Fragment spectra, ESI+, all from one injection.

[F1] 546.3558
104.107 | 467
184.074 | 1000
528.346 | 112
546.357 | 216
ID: Lipid: LPC 20:3 (C28H52NO7P, [M+H]+). RT 436 s.
Peaks:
  546.357 C28H53NO7P+ (precursor)
  528.346 C28H51NO6P+
  184.074 C5H15NO4P+
  104.107 C5H14NO+

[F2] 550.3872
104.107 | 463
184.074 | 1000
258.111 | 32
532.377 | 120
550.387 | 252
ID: lysophosphatidylcholine; LPC 20:1; C28H56NO7P; [M+H]+. RT 560 s.
Peaks:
  550.387 C28H57NO7P+ (precursor)
  532.377 C28H55NO6P+
  184.074 C5H15NO4P+
  104.107 C5H14NO+

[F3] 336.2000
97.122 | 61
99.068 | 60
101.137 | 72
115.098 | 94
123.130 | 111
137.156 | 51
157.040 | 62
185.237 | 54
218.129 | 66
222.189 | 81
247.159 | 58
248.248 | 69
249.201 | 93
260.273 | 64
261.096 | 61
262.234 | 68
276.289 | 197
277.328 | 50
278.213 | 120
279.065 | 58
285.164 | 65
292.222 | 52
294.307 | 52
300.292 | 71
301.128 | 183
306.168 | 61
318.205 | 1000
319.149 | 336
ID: No annotation. RT 653 s.

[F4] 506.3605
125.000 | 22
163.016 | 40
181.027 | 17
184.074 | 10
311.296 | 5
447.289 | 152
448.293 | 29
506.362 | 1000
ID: C26H52NO6P, seen as [M+H]+: LPC O-18:2. Double-bond position and branching are not determined. Belongs to ether lysophosphatidylcholine. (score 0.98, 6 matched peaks). RT 549 s.
Peaks:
  506.362 C26H53NO6P+ (precursor)
  447.289 C23H44O6P+
  184.074 C5H15NO4P+
  181.027 C5H10O5P+
  163.016 C5H8O4P+
  125.000 C2H6O4P+

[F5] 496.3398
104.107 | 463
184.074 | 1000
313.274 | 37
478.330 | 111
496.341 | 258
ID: Fragments are those of a lysophosphatidylcholine. Mass fits LPC 16:0, C24H50NO7P, as [M+H]+. RT 454 s.
Peaks:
  496.341 C24H51NO7P+ (precursor)
  478.330 C24H49NO6P+
  184.074 C5H15NO4P+
  104.107 C5H14NO+

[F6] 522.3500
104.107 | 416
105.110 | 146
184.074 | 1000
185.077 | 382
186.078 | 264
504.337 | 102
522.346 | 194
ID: No annotation. RT 412 s.

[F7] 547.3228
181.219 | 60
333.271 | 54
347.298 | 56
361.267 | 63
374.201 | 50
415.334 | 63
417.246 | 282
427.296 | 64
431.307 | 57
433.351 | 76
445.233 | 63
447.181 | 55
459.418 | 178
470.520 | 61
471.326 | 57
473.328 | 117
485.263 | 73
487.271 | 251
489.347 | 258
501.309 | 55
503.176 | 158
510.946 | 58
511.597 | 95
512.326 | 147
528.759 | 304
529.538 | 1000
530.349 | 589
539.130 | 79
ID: No annotation. RT 710 s.

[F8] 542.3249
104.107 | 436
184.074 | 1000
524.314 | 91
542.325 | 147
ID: Fragments are those of a lysophosphatidylcholine. Mass fits LPC 20:5, C28H48NO7P, as [M+H]+. The chain is known only by its carbons and double bonds. RT 363 s.
Peaks:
  542.325 C28H49NO7P+ (precursor)
  524.314 C28H47NO6P+
  184.074 C5H15NO4P+
  104.107 C5H14NO+

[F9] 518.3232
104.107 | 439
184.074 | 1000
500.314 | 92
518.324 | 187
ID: Level 3: LPC 18:3 | C26H48NO7P | [M+H]+. RT 372 s.
Peaks:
  518.324 C26H49NO7P+ (precursor)
  500.314 C26H47NO6P+
  184.074 C5H15NO4P+
  104.107 C5H14NO+

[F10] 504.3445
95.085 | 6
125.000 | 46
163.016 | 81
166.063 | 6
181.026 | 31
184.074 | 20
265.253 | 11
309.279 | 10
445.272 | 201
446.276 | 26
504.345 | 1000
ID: Ion formula C26H51NO6P+; adduct and structure open. Likely class: Glycerophospholipids. RT 471 s.
Peaks:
  504.345 C26H51NO6P+ (precursor)
  445.272 C23H42O6P+
  309.279 C20H37O2+
  265.253 C18H33O+
  184.074 C5H15NO4P+
  181.026 C5H10O5P+
  163.016 C5H8O4P+
  125.000 C2H6O4P+

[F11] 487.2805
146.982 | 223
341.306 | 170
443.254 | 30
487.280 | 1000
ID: Ion C23H45NaO7P+, likely [M+Na]+ of C23H45O7P; structure open. Likely class: Glycerophospholipids. RT 552 s.
Chance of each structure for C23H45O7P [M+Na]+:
  CCCCCCCCCCCCCCCCCC(=O)OCC(O)COP1(=O)OCCO1 (in silico) 0.19
  not listed 0.81
Peaks:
  487.280 C23H45NaO7P+ (precursor)
  341.306 C21H41O3+
  146.982 C2H5NaO4P+

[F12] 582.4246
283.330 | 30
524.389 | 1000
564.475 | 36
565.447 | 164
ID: Unassigned. RT 552 s.

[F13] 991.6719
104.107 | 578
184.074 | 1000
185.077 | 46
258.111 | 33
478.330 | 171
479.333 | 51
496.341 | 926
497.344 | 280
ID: Ion formula C48H101N2O14P2+; adduct and structure open. Likely class: Glycerophospholipids. RT 454 s.
Peaks:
  184.074 C5H15NO4P+
  104.107 C5H14NO+

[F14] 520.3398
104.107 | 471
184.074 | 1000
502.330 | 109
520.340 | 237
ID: lysophosphatidylcholine; LPC 18:2; C26H50NO7P; [M+H]+. RT 416 s.
Peaks:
  520.340 C26H51NO7P+ (precursor)
  502.330 C26H49NO6P+
  184.074 C5H15NO4P+
  104.107 C5H14NO+

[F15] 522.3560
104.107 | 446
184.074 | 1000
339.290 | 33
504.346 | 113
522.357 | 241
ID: lysophosphatidylcholine; LPC 18:1; C26H52NO7P; [M+H]+. RT 465 s.
Peaks:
  522.357 C26H53NO7P+ (precursor)
  504.346 C26H51NO6P+
  184.074 C5H15NO4P+
  104.107 C5H14NO+

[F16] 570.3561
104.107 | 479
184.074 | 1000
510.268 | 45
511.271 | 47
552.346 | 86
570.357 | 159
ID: Lipid: LPC 22:5 (C30H52NO7P, [M+H]+). RT 441 s.
Peaks:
  570.357 C30H53NO7P+ (precursor)
  552.346 C30H51NO6P+
  184.074 C5H15NO4P+
  104.107 C5H14NO+

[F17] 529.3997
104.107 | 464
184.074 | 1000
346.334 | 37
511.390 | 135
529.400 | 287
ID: Formula only (level 4): ion C32H53N2O4+; adduct uncertain. RT 463 s.
Peaks:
  529.400 C32H53N2O4+ (precursor)
  511.390 C32H51N2O3+
  184.074 C9H12O4+•
  104.107 C5H14NO+

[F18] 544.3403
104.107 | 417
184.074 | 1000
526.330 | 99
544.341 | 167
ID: Fragments are those of a lysophosphatidylcholine. Mass fits LPC 20:4, C28H50NO7P, as [M+H]+. RT 403 s.
Peaks:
  544.341 C28H51NO7P+ (precursor)
  526.330 C28H49NO6P+
  184.074 C5H15NO4P+
  104.107 C5H14NO+

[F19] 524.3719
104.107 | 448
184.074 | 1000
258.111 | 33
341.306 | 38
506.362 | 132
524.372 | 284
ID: Fragments are those of a lysophosphatidylcholine. Mass fits LPC 18:0, C26H54NO7P, as [M+H]+. The spectrum gives chain length, not branching or attachment site. RT 545 s.
Peaks:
  524.372 C26H55NO7P+ (precursor)
  506.362 C26H53NO6P+
  184.074 C5H15NO4P+
  104.107 C5H14NO+

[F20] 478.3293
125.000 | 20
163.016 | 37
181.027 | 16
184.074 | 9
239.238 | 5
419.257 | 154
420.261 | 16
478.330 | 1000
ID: Ion formula C24H49NO6P+; adduct and structure open. Likely class: Glycerophospholipids. RT 455 s.
Peaks:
  478.330 C24H49NO6P+ (precursor)
  419.257 C21H40O6P+
  184.074 C5H15NO4P+
  181.027 C5H10O5P+
  163.016 C5H8O4P+
  125.000 C2H6O4P+

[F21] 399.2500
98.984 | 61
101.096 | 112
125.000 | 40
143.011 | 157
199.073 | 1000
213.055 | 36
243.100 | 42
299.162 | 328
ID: C18H39O7P, seen as [M+H]+. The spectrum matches Tri(butoxyethyl)phosphate, O(CCOCCCC)P(=O)(OCCOCCCC)OCCOCCCC (MSI level 2). Compound class: Organic phosphoric acids and derivatives. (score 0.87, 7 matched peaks). RT 394 s.
Peaks:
  299.162 C12H28O6P+ from *OP(=O)(OCCOCCCC)OCCOCCCC
  243.100 C8H20O6P+
  199.073 C6H16O5P+
  143.011 C2H8O5P+
  125.000 C2H6O4P+
  101.096 C6H13O+ from *CCOCCCC
  98.984 H4O4P+

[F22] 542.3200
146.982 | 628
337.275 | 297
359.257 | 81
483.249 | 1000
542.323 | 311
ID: Ion C26H50NNaO7P+, likely [M+Na]+ of C26H50NO7P; structure open. Likely class: Glycerophospholipids. RT 401 s.
Peaks:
  542.323 C26H50NNaO7P+ (precursor)
  483.249 C23H41NaO7P+
  359.257 C21H36NaO3+
  337.275 C21H37O3+
  146.982 C2H5NaO4P+

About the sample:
Source: Homo sapiens
Mass spectrometer: LTQ Velos ETD
Run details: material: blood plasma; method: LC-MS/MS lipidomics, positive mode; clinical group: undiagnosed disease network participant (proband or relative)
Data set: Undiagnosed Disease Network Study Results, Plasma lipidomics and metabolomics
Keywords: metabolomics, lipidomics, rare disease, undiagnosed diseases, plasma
